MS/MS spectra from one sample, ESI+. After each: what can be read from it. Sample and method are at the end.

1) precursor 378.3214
data = {57.0704: (26, "C4H9+"), 71.0859: (22, "C5H11+"), 73.0287: (100, "C3H5O2+"), 85.1013: (16, "C6H13+"), 89.0598: 26, 133.0860: 6, 151.0966: (35, "C6H15O4+"), 161.0810: (6, "C7H13O4+"), 179.0915: (17, "C7H15O5+"), 333.3003: 2}
What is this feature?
C20H44NO5+; most likely C20H40O5 as [M+NH4]+. No structure assigned. Elutes at 345 s.
Possible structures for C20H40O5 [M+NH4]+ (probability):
0.17 CCCCCCCCCCCCCOCCOCCOCCOC=O (in silico)
0.83 none of these

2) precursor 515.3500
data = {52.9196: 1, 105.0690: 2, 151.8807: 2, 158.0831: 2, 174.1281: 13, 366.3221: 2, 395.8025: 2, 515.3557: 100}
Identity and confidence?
Unassigned. Elutes at 340 s.

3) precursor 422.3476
data = {57.0704: (39, "C4H9+"), 71.0859: (39, "C5H11+"), 73.0287: (78, "C3H5O2+"), 85.1013: (25, "C6H13+"), 89.0598: 86, 99.1169: (4, "C7H15+"), 107.0703: (8, "C4H11O3+"), 133.0859: 47, 151.0967: (8, "C6H15O4+"), 177.1121: 10, 195.1227: (100, "C8H19O5+"), 196.1261: 3, 205.1073: (5, "C9H17O5+"), 223.1178: (15, "C9H19O6+"), 377.3267: (13, "C21H45O5+")}
Which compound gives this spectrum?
C22H48NO6+; most likely C22H44O6 as [M+NH4]+. No structure assigned. Likely class: Carboxylic acids and derivatives. Elutes at 342 s.
Possible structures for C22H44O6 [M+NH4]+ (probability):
0.20 CCCCCCCCCCCCCOCCOCCOCCOCCOC=O (in silico)
0.80 none of these

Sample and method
Mass spectrometer: Q Exactive
Sample metadata: method: C18 positive ESI, Q Exactive; run type: blank
Title: Amerindians UrbanizationGradient
Accession: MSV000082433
